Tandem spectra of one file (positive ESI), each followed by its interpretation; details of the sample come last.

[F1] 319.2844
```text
1) 85.1014/0.193 C6H13+
2) 89.0598/1.000
3) 97.1013/0.016 C7H13+
4) 99.1169/0.013 C7H15+
5) 107.0704/0.044 C4H11O3+
6) 113.1324/0.011
7) 133.0860/0.170
8) 151.0966/0.259 C6H15O4+
```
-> Level 2: Triethylene Glycol Monododecyl Ether | C18H38O4 | [M+H]+ | CCCCCCCCCCCCOCCOCCOCCO The spectrum does not place double bonds or branches. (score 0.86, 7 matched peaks). Retention 10.9 min.

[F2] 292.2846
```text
1) 85.1013/0.232 C6H13+
2) 89.0598/0.737
3) 95.0491/0.014
4) 97.1011/0.011
5) 99.1169/0.025
6) 107.0703/1.000 C4H11O3+
7) 113.1324/0.011
8) 153.0698/0.016
9) 169.1949/0.012
10) 233.0367/0.010
11) 251.0468/0.221
12) 275.2582/0.173 C16H35O3+ (NH3 lost)
```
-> Composition C16H38NO3+; not identified further. Estimated probability 0.99. Retention 11.0 min.
Ranked candidates for C16H34O3 [M+NH4]+: 2-(2-dodecoxyethoxy)ethanol, CCCCCCCCCCCCOCCOCCO: 0.53; 2-[2-(10-methylundecoxy)ethoxy]ethanol, CC(C)CCCCCCCCCOCCOCCO: 0.04; 2-[2-(9-methylundecoxy)ethoxy]ethanol, CCC(C)CCCCCCCCOCCOCCO: 0.03; none of these: 0.40

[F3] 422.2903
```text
1) 81.0700/0.013
2) 83.0857/0.041 C6H11+
3) 85.1012/0.012
4) 87.0442/0.031
5) 89.0598/0.030
6) 109.1012/0.424 C8H13+
7) 111.0808/0.020
8) 113.0961/0.013
9) 113.1323/0.010
10) 127.1118/1.000 C8H15O+
11) 133.0861/0.015
12) 149.0234/0.486 C8H5O3+
13) 149.0962/0.011
14) 167.0339/0.011
15) 195.1236/0.022
16) 249.1486/0.010
17) 267.1594/0.019
18) 377.3257/0.011
```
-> Tentative composition C24H40NO5+. Estimated probability 0.86. Retention 11.0 min.

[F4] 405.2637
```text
1) 81.0702/0.046 C6H9+
2) 83.0857/0.075 C6H11+
3) 91.0546/0.021
4) 95.0856/0.054 C7H11+
5) 97.0648/0.021
6) 99.0805/0.022
7) 107.0856/0.033
8) 109.0652/0.031
9) 109.1013/0.567 C8H13+
10) 111.0805/0.055 C7H11O+
11) 121.1012/0.032
12) 123.1168/0.024
13) 125.0594/0.025
14) 127.1118/1.000 C8H15O+
15) 135.0806/0.044
16) 135.1166/0.033
17) 145.1011/0.022
18) 147.1172/0.037
19) 149.0235/0.614 C8H5O3+
20) 149.0964/0.041
21) 369.2393/0.028
22) 405.2595/0.338 C24H37O5+ (precursor)
```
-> Ion C24H37O5+, likely [M+H]+ of C24H36O5; structure open. Estimated probability 0.96. Retention 11.0 min.

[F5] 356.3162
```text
1) 81.0701/0.162 C6H9+
2) 83.0857/0.179 C6H11+
3) 95.0856/0.396 C7H11+
4) 97.1013/0.203 C7H13+
5) 109.1012/0.452 C8H13+
6) 111.1168/0.144 C8H15+
7) 119.0856/0.092 C9H11+
8) 121.1013/0.123
9) 127.1118/0.503 C8H15O+
10) 133.1013/0.090
11) 135.1169/0.093 C10H15+
12) 147.1172/0.077 C11H15+
13) 175.1482/0.488 C13H19+
14) 177.1638/0.199 C13H21+
15) 193.1587/0.338 C13H21O+
16) 195.1743/0.166 C13H23O+
17) 211.1692/0.174 C13H23O2+
18) 212.2010/1.000 C13H26NO+
19) 228.1959/0.852 C13H26NO2+
20) 284.2585/0.091 C17H34NO2+ (C4H8O lost)
21) 339.2903/0.117 C21H39O3+ (NH3 lost)
22) 356.3201/0.128 C21H42NO3+ (precursor)
```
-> Composition C21H42NO3+; not identified further. Estimated probability 0.94. Retention 11.0 min.

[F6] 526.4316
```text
1) 83.0858/0.018
2) 85.1013/0.142 C6H13+
3) 87.0443/0.037
4) 89.0598/1.000
5) 99.1171/0.017
6) 101.0962/0.027
7) 107.0856/0.015
8) 109.0647/0.017
9) 111.0805/0.015
10) 117.0911/0.048 C6H13O2+
11) 123.0804/0.018
12) 125.0962/0.018
13) 131.0706/0.014
14) 133.0860/0.710
15) 177.1123/0.200
16) 195.1223/0.023
17) 221.1383/0.032
18) 239.1488/0.034
19) 257.2469/0.023
20) 283.1746/0.038
21) 327.2015/0.391 C14H31O8+
22) 509.4057/0.045 C27H57O8+ (NH3 lost)
```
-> Ion C27H60NO8+, likely [M+NH4]+ of C27H56O8; structure open. Estimated probability 0.98. Retention 11.1 min.
Ranked candidates for C27H56O8 [M+NH4]+: CCCCCCCCCCCCCOCCOCCOCCOCCOCCOCCOCCO: 0.19; CCCCCCCCCCCC(C)OCCOCCOCCOCCOCCOCCOCCO (in silico): 0.10; none of these: 0.71

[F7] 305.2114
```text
1) 81.0701/0.114 C6H9+
2) 85.0650/0.573 C5H9O+
3) 93.0702/0.162 C7H9+
4) 95.0855/0.133 C7H11+
5) 99.0805/0.149 C6H11O+
6) 107.0859/0.124 C8H11+
7) 109.0651/0.089 C7H9O+
8) 113.0596/0.149 C6H9O2+
9) 121.0650/0.114 C8H9O+
10) 123.0804/0.078
11) 125.0961/0.147 C8H13O+
12) 131.0854/0.089 C10H11+
13) 149.0961/0.099
14) 165.1275/0.262 C11H17O+
15) 177.1274/0.393 C12H17O+
16) 189.1271/0.130 C13H17O+
17) 191.1431/1.000 C13H19O+
18) 243.1740/0.124 C17H23O+ (C2H6O2 lost)
19) 261.1848/0.097 C17H25O2+ (C2H4O lost)
20) 269.1906/0.133 C19H25O+ (2 H2O lost)
21) 287.2006/0.285 C19H27O2+ (H2O lost)
22) 305.2112/0.467 C19H29O3+ (precursor)
```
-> Composition C19H29O3+; not identified further. Estimated probability 1.00. Retention 11.1 min.

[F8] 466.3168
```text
1) 107.0856/0.150 C8H11+
2) 109.0648/0.342 C7H9O+
3) 111.0804/0.138 C7H11O+
4) 121.0648/0.230 C8H9O+
5) 123.0804/0.244
6) 125.0962/0.725 C8H13O+
7) 135.0804/0.684
8) 151.1117/0.212 C10H15O+
9) 165.0912/0.130 C10H13O2+
10) 171.1380/0.375 C10H19O2+
11) 172.1414/0.279
12) 173.0962/0.135 C12H13O+
13) 173.1444/0.125
14) 187.1118/1.000 C13H15O+
15) 189.1277/0.214 C13H17O+
16) 205.1225/0.480 C13H17O2+
17) 207.1381/0.931 C13H19O2+
18) 225.1485/0.198 C13H21O3+
19) 335.2216/0.224 C20H31O4+
20) 381.2428/0.296 C25H33O3+ (CH11NO3 lost)
21) 399.2533/0.771 C25H35O4+ (CH9NO2 lost)
22) 417.2640/0.563 C25H37O5+ (CH7NO lost)
```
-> Ion C26H44NO6+, likely [M+NH4]+ of C26H40O6; structure open. Estimated probability 0.91. Retention 11.1 min.

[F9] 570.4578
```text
1) 83.0858/0.026 C6H11+
2) 85.1013/0.160 C6H13+
3) 87.0442/0.047 C4H7O2+
4) 89.0598/1.000 C4H9O2+
5) 97.1013/0.032 C7H13+
6) 99.1168/0.020 C7H15+
7) 107.0704/0.017 C4H11O3+
8) 111.1169/0.034 C8H15+
9) 117.0910/0.057 C6H13O2+
10) 131.0704/0.021 C6H11O3+
11) 133.0859/0.557
12) 177.1122/0.200 C8H17O4+
13) 183.2108/0.026 C13H27+
14) 221.1382/0.032 C10H21O5+
15) 227.2368/0.021 C15H31O+
16) 271.2630/0.071 C17H35O2+
17) 283.1749/0.022 C12H27O7+
18) 315.2900/0.042
19) 327.2015/0.019 C14H31O8+
20) 371.2277/0.068 C16H35O9+
21) 553.4310/0.097 C29H61O9+ (NH3 lost)
22) 570.4579/0.018 C29H64NO9+ (precursor)
```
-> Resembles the [M+NH4]+ spectrum of Polidocanol (CCCCCCCCCCCCOCCOCCOCCOCCOCCOCCOCCOCCOCCO, m/z 600.4681); the precursor differs by -CH2O. Ion C29H64NO9+, neutral C29H60O9. The scaffold is a hypothesis. Retention 11.1 min.

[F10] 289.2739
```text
1) 85.1013/0.293 C6H13+
2) 89.0598/1.000
3) 107.0703/0.826 C4H11O3+
4) 119.0862/0.019
5) 175.0499/0.019
6) 232.9381/0.025
7) 234.8386/0.021
```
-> Ion C17H37O3+, likely [M+H]+ of C17H36O3; structure open. Estimated probability 0.97. Retention 11.2 min.
Ranked candidates for C17H36O3 [M+H]+: 2-(2-tridecoxyethoxy)ethanol, CCCCCCCCCCCCCOCCOCCO: 0.39; 2-[2-(11-methyldodecoxy)ethoxy]ethanol, CC(C)CCCCCCCCCCOCCOCCO: 0.04; none of these: 0.57

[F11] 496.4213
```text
1) 83.0856/0.083 C6H11+
2) 85.1014/0.208 C6H13+
3) 89.0598/0.431
4) 97.1016/0.123 C7H13+
5) 101.0964/0.160 C6H13O+
6) 109.0648/0.063 C7H9O+
7) 111.0804/0.073 C7H11O+
8) 111.1168/0.062 C8H15+
9) 113.1325/0.223 C8H17+
10) 115.0753/0.072 C6H11O2+
11) 117.0910/1.000 C6H13O2+
12) 121.1012/0.059
13) 125.0963/0.060 C8H13O+
14) 133.0861/0.156
15) 151.1118/0.058 C10H15O+
16) 171.1742/0.471 C11H23O+
17) 175.1334/0.189 C9H19O3+
18) 229.2164/0.994 C14H29O2+
19) 233.1745/0.076 C12H25O4+
20) 283.1757/0.052 C12H27O7+
21) 287.2582/0.101
22) 479.3930/0.235 C26H55O7+ (NH3 lost)
```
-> Ion C26H58NO7+, likely [M+NH4]+ of C26H54O7; structure open. Estimated probability 0.94. Retention 11.2 min.
Ranked candidates for C26H54O7 [M+NH4]+: CCCCCCCCOCC(C)OCC(C)OCC(C)OCC(C)OCC(C)OCC(C)O (in silico): 0.14; CCCCCCCCOC(C)COC(C)COC(C)COC(C)COC(C)COC(C)CO: 0.07; none of these: 0.79

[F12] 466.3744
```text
1) 85.1014/0.109 C6H13+
2) 87.0442/1.000 C4H7O2+
3) 89.0598/0.230
4) 103.0390/0.135 C4H7O3+
5) 103.0756/0.069 C5H11O2+
6) 109.0649/0.046 C7H9O+
7) 117.0546/0.151 C5H9O3+
8) 121.0649/0.037
9) 123.0804/0.032
10) 125.0963/0.053 C8H13O+
11) 131.0704/0.029
12) 133.0862/0.112
13) 135.0807/0.070
14) 151.1119/0.036
15) 187.1120/0.125 C13H15O+
16) 205.1223/0.032
17) 207.1382/0.107 C13H19O2+
18) 239.1497/0.034
19) 363.3117/0.035
20) 381.2422/0.035
21) 399.2548/0.078
22) 417.2646/0.053
```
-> Ion C24H52NO7+, likely [M+NH4]+ of C24H48O7; structure open. Estimated probability 0.96. Retention 11.2 min.
Ranked candidates for C24H48O7 [M+NH4]+: CCCCCCCCCCCCOCCOCCOCCOCCOCCC(=O)OC: 0.10; CCCCCCCCCCCCOCCOCCOCCOCCOCCOC(C)=O: 0.05; none of these: 0.85

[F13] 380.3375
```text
1) 85.1014/0.458 C6H13+
2) 86.0602/0.401
3) 87.0443/0.772 C4H7O2+
4) 89.0597/1.000
5) 103.0754/0.925 C5H11O2+
6) 114.9271/0.054
7) 122.0470/0.058
8) 133.0856/0.078
9) 147.1015/0.956 C7H15O3+
10) 163.0963/0.409 C7H15O4+
11) 257.2470/0.231
12) 316.2840/0.384 C18H38NO3+ (C2H8O2 lost)
13) 335.3161/0.077
14) 363.3099/0.102 C20H43O5+ (NH3 lost)
15) 380.3325/0.093
```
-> Composition C20H46NO5+; not identified further. Estimated probability 0.98. Retention 11.4 min.

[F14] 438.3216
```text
1) 85.0650/0.253 C5H9O+
2) 85.1013/0.161 C6H13+
3) 89.0599/0.244
4) 93.0701/0.172 C7H9+
5) 95.0855/0.179 C7H11+
6) 103.0752/0.154 C5H11O2+
7) 107.0858/0.135 C8H11+
8) 111.0802/0.278 C7H11O+
9) 125.0963/0.435 C8H13O+
10) 133.0856/0.121
11) 133.1011/0.138
12) 151.1118/0.549 C10H15O+
13) 165.1278/0.200 C11H17O+
14) 169.1226/0.763 C10H17O2+
15) 191.1430/0.475 C13H19O+
16) 229.1591/0.115 C16H21O+
17) 243.1750/0.291
18) 251.1644/0.325 C15H23O3+
19) 259.1694/0.202
20) 353.2466/0.333 C24H33O2+ (CH11NO3 lost)
21) 371.2582/1.000 C24H35O3+ (CH9NO2 lost)
22) 389.2689/0.418 C24H37O4+ (CH7NO lost)
```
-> Tentative composition C25H44NO5+. Estimated probability 0.90. Retention 11.4 min.

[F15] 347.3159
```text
1) 83.0857/0.021
2) 85.1013/0.211 C6H13+
3) 89.0598/1.000
4) 97.1012/0.021
5) 99.1167/0.014
6) 107.0703/0.063 C4H11O3+
7) 111.1168/0.012
8) 133.0859/0.192
9) 151.0965/0.314 C6H15O4+
10) 347.3158/0.010 C20H43O4+ (precursor)
```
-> Composition C20H43O4+; not identified further. Likely class: Organooxygen compounds. Estimated probability 1.00. Retention 11.4 min.

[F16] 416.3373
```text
1) 85.0649/0.063 C5H9O+
2) 93.0699/0.052 C7H9+
3) 95.0855/0.063 C7H11+
4) 97.0649/0.147 C6H9O+
5) 105.0699/0.073 C8H9+
6) 109.0648/0.142 C7H9O+
7) 111.0805/0.126 C7H11O+
8) 119.0855/0.067 C9H11+
9) 121.0648/0.278 C8H9O+
10) 123.0805/0.099
11) 125.0961/0.086 C8H13O+
12) 133.1012/0.060
13) 147.1168/0.098 C11H15+
14) 151.1118/0.069 C10H15O+
15) 161.1327/0.094 C12H17+
16) 171.1166/0.055 C13H15+
17) 189.1274/0.190 C13H17O+
18) 195.1380/0.091 C12H19O2+
19) 207.1381/1.000 C13H19O2+
20) 209.1537/0.168 C13H21O2+
21) 225.1485/0.190 C13H21O3+
22) 367.2847/0.172 C22H39O4+ (CH7NO lost)
```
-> Tentative composition C23H46NO5+. Estimated probability 0.83. Retention 11.5 min.

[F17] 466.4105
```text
1) 83.0856/0.045 C6H11+
2) 85.1014/1.000 C6H13+
3) 89.0598/0.203
4) 97.1012/0.033
5) 99.1170/0.113 C7H15+
6) 101.0962/0.043 C6H13O+
7) 111.1171/0.021
8) 117.0911/0.334 C6H13O2+
9) 133.0860/0.134
10) 141.1638/0.082 C10H21+
11) 175.1330/0.049 C9H19O3+
12) 177.1122/0.025
13) 193.1436/0.016
14) 199.2057/0.147 C13H27O+
15) 227.2377/0.024
16) 233.1755/0.023
17) 239.1491/0.130 C10H23O6+
18) 257.2477/0.234
19) 285.2788/0.030
20) 315.2899/0.021
21) 447.3469/0.022
22) 449.3843/0.121 C25H53O6+ (NH3 lost)
```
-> Ion C25H56NO6+, likely [M+NH4]+ of C25H52O6; structure open. Likely class: Organooxygen compounds. Estimated probability 0.97. Retention 11.5 min.
Ranked candidates for C25H52O6 [M+NH4]+: CCCCCCCCCCOCC(C)OCC(C)OCC(C)OCC(C)OCC(C)O (in silico): 0.19; CCCCCCCCCCOC(C)COC(C)COC(C)COC(C)COC(C)CO: 0.04; none of these: 0.77

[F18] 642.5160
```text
1) 83.0857/0.063 C6H11+
2) 85.1014/0.143 C6H13+
3) 87.0442/0.081 C4H7O2+
4) 89.0598/1.000 C4H9O2+
5) 93.0700/0.040 C7H9+
6) 95.0490/0.037
7) 95.0855/0.047 C7H11+
8) 97.1011/0.079 C7H13+
9) 99.0443/0.045 C5H7O2+
10) 109.0649/0.039
11) 111.0805/0.079 C7H11O+
12) 111.1168/0.042 C8H15+
13) 117.0911/0.084 C6H13O2+
14) 123.0806/0.042
15) 125.0959/0.050 C8H13O+
16) 133.0858/0.534
17) 151.1116/0.043 C10H15O+
18) 167.1072/0.052 C10H15O2+
19) 177.1124/0.189 C8H17O4+
20) 299.2946/0.044 C19H39O2+
21) 625.4838/0.049
22) 642.5222/0.038 C33H72NO10+ (precursor)
```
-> Ion C33H72NO10+, likely [M+NH4]+ of C33H68O10; structure open. Likely class: Organooxygen compounds. Estimated probability 0.95. Retention 11.6 min.
Ranked candidates for C33H68O10 [M+NH4]+: CCCCCCCCCCCCCCCOCCOCCOCCOCCOCCOCCOCCOCCOCCO: 0.51; none of these: 0.49

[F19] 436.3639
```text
1) 83.0855/0.021
2) 85.1014/0.104 C6H13+
3) 87.0442/0.076 C4H7O2+
4) 89.0598/0.232
5) 95.0854/0.024
6) 97.0648/0.022
7) 97.1008/0.023
8) 103.0753/0.029
9) 110.9860/0.019
10) 113.1323/0.018
11) 117.0547/1.000 C5H9O3+
12) 135.0653/0.022
13) 147.1015/0.021
14) 161.0812/0.029
15) 163.0969/0.052 C7H15O4+
16) 223.1178/0.153 C9H19O6+
17) 257.2106/0.047
18) 285.2816/0.020
19) 311.2554/0.019
```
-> Ion C23H50NO6+, likely [M+NH4]+ of C23H46O6; structure open. Estimated probability 0.98. Retention 11.6 min.
Ranked candidates for C23H46O6 [M+NH4]+: CCCCCCCCCCCCCCOCCOCCOCCOCC(=O)OC (in silico): 0.20; none of these: 0.80

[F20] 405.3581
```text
1) 83.0857/0.037
2) 85.1013/0.668 C6H13+
3) 89.0598/1.000
4) 97.1012/0.077 C7H13+
5) 99.1169/0.052 C7H15+
6) 103.0753/0.030
7) 107.0699/0.052 C4H11O3+
8) 109.1011/0.039
9) 111.1171/0.045 C8H15+
10) 113.1329/0.037
11) 117.0908/0.081 C6H13O2+
12) 129.9504/0.033
13) 133.0859/0.371
14) 145.1026/0.034
15) 151.0966/0.061 C6H15O4+
16) 177.1120/0.098
17) 195.1221/0.224 C8H19O5+
18) 405.3550/0.100 C23H49O5+ (precursor)
```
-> Composition C23H49O5+; not identified further. Likely class: Organooxygen compounds. Estimated probability 0.99. Retention 11.6 min.

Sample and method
Source given for the study: environmental samples
MS platform: Q Exactive
Preparation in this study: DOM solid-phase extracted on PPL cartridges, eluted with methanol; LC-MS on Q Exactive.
Sample: material: seawater dissolved organic matter (PPL extract); extract: PPL solid-phase extraction, methanol; setting: water depth 12 m
Study: DOM - Patagonia Fjord
Accession: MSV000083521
